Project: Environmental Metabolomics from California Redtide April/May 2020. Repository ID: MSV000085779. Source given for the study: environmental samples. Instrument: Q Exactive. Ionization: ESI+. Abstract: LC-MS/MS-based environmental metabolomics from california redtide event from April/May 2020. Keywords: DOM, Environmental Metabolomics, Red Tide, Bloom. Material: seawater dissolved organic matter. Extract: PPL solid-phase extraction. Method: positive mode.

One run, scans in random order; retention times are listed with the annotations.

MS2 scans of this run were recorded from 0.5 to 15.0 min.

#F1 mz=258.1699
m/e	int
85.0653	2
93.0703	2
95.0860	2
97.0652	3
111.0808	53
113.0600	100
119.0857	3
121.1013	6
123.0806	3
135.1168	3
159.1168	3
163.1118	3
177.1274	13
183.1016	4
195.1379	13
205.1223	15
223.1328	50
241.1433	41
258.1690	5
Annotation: Likely formula C13H20O4 ([M+NH4]+, ion C13H24NO4+). Elutes at 6.2 min.

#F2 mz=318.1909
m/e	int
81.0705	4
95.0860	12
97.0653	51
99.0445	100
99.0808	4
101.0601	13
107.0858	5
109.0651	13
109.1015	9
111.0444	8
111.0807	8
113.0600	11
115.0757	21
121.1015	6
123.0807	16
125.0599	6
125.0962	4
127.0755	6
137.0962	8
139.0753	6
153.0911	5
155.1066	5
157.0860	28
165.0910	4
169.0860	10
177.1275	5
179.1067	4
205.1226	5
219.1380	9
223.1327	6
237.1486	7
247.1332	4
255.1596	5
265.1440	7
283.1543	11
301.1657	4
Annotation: Ion formula C15H28NO6+; adduct and structure open. Elutes at 5.9 min.

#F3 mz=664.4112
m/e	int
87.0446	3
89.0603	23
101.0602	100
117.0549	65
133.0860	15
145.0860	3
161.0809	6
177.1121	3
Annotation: Likely formula C29H58O15 ([M+NH4]+, ion C29H62NO15+). Elutes at 5.9 min.
Possible structures for C29H58O15 [M+NH4]+ (probability): CCOC(=O)CCOCCOCCOCCOCCOCCOCCOCCOCCOCCOCCOCCOCCO (0.43); OCCOCCOCCOCCOCCOCCOCCOCCOCCOCCOCCOCCOCCOCC1CO1 (0.05); CC1(C)OCC(COCOCCOCCOCCOCCOCCOCCOCCOCCOCCOCCOCCO)O1 (0.05); other (0.47)

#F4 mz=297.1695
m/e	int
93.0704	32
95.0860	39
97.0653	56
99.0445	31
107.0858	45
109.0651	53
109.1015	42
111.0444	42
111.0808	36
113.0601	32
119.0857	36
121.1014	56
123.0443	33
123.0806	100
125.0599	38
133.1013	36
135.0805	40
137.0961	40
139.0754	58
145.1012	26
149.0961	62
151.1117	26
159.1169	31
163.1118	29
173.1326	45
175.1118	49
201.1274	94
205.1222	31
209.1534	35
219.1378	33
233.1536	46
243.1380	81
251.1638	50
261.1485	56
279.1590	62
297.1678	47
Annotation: Ion formula C16H25O5+; adduct and structure open. Elutes at 6.4 min.

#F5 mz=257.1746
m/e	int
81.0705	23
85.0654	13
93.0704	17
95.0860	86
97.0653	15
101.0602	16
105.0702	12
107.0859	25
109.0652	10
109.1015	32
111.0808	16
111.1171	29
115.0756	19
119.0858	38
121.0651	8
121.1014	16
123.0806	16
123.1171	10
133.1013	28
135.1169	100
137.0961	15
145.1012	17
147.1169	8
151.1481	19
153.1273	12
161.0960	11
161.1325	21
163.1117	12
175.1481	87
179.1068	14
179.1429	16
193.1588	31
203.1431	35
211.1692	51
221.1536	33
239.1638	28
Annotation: Likely formula C14H24O4 ([M+H]+, ion C14H25O4+). Elutes at 7.0 min.

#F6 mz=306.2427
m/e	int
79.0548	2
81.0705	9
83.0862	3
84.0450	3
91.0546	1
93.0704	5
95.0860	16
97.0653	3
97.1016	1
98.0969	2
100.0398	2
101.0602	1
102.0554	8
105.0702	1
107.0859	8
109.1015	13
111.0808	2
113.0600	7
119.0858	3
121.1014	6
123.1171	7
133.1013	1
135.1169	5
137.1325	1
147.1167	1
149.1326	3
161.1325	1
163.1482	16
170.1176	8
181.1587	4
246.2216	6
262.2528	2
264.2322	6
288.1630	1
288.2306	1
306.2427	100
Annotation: Ion formula C19H32NO2+; adduct and structure open. Elutes at 6.5 min.

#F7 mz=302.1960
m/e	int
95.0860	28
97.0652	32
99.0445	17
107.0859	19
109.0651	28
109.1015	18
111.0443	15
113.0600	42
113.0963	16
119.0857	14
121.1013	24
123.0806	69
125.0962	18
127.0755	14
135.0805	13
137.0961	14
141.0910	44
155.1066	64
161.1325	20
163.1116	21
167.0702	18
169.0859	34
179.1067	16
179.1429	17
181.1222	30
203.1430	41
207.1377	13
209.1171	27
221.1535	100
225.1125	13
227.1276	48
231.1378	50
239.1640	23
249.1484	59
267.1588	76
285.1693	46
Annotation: Likely formula C15H24O5 ([M+NH4]+, ion C15H28NO5+). Elutes at 6.2 min.

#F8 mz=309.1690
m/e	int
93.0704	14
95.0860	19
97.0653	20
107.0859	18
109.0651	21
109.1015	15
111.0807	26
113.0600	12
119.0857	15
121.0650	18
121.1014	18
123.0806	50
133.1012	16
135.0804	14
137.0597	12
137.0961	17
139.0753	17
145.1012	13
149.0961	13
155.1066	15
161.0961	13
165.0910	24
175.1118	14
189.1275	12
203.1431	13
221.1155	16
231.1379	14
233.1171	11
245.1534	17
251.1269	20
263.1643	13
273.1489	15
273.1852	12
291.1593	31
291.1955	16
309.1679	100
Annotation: Level 3: related to the [M+H-H2O]+ ion of artemisinin, CC1CCC2C(C)C(=O)OC3OC4(C)CCC1C32OO4, with +C2H4O (+44.0262 Da). Ion formula C17H25O5+. The scaffold is a hypothesis. Elutes at 6.5 min.

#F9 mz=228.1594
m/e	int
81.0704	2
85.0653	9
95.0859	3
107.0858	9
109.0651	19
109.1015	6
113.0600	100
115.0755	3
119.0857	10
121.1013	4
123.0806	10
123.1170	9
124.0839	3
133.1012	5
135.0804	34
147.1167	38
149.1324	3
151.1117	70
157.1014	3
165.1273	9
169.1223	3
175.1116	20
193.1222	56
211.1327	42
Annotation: Likely formula C12H18O3 ([M+NH4]+, ion C12H22NO3+). Elutes at 6.3 min.

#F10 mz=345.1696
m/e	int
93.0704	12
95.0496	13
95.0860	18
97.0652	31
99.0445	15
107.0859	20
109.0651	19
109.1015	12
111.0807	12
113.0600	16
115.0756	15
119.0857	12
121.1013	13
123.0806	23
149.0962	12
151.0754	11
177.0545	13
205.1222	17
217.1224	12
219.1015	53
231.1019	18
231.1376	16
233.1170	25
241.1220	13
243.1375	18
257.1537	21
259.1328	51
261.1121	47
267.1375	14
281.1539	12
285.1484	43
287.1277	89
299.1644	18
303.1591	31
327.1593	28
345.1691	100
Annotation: Ion formula C20H25O5+; adduct and structure open. Elutes at 6.9 min.

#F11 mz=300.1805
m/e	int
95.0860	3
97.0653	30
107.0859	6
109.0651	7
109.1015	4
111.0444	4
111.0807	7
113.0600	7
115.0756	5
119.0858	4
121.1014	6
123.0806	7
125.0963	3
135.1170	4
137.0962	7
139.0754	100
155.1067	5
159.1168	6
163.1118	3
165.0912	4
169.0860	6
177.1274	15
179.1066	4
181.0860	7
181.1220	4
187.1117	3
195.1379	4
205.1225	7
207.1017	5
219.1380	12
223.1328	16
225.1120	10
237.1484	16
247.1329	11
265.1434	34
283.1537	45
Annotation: Likely formula C15H22O5 ([M+NH4]+, ion C15H26NO5+). Elutes at 6.7 min.

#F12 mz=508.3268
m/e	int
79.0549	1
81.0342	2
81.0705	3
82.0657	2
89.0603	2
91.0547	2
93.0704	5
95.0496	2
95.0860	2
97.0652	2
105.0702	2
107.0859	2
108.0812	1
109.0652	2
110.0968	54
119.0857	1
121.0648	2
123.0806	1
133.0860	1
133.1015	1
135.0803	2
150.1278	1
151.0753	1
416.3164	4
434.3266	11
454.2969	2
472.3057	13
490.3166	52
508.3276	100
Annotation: Ion formula C28H46NO7+; adduct and structure open. Elutes at 6.3 min.

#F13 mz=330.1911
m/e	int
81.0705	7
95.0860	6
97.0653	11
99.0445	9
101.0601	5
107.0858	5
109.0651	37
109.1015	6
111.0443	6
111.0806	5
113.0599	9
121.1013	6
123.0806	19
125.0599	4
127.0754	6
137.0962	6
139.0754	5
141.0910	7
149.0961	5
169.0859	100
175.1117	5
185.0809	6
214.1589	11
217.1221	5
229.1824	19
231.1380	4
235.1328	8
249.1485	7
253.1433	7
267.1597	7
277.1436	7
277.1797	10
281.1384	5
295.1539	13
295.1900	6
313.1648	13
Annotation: Likely formula C16H24O6 ([M+NH4]+, ion C16H28NO6+). Elutes at 6.6 min.

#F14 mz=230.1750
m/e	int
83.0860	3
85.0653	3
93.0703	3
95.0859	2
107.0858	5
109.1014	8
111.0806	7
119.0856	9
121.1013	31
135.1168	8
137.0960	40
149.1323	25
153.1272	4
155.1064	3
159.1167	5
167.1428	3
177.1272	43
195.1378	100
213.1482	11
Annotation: Likely formula C12H20O3 ([M+NH4]+, ion C12H24NO3+). Elutes at 6.7 min.

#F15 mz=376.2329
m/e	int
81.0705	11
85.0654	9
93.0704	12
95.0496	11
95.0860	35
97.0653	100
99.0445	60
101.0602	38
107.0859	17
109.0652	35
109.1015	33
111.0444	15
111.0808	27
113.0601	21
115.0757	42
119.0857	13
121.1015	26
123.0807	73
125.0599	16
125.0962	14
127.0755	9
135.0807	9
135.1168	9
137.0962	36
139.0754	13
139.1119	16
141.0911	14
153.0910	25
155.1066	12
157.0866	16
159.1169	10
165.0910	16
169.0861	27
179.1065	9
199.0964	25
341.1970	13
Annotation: Likely formula C18H30O7 ([M+NH4]+, ion C18H34NO7+). Elutes at 6.0 min.

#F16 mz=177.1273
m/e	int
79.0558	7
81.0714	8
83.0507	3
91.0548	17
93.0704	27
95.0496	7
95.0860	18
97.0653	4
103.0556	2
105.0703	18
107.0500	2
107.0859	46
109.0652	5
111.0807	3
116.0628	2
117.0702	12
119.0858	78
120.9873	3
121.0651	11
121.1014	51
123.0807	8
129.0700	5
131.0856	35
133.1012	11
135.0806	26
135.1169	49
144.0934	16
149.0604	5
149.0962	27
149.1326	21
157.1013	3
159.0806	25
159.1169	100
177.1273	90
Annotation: Ion formula C12H17O+; adduct and structure open. Elutes at 6.6 min.

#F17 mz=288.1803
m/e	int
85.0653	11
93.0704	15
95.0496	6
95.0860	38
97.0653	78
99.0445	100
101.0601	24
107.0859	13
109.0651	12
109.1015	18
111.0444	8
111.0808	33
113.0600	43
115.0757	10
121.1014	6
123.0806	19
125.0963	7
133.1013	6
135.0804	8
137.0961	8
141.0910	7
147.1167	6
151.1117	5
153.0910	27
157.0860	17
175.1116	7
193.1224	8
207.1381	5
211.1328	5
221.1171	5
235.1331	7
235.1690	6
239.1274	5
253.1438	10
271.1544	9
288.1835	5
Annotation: Ion formula C14H26NO5+; adduct and structure open. Elutes at 6.4 min.

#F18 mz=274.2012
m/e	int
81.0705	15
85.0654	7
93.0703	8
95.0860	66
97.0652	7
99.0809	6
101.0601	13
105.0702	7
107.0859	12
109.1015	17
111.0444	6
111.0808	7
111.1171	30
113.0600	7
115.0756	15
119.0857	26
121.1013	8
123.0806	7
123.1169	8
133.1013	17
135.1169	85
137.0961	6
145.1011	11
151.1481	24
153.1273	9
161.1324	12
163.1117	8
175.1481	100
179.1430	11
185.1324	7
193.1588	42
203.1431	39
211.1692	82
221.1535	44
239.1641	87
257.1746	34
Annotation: Likely formula C14H24O4 ([M+NH4]+, ion C14H28NO4+). Elutes at 6.9 min.
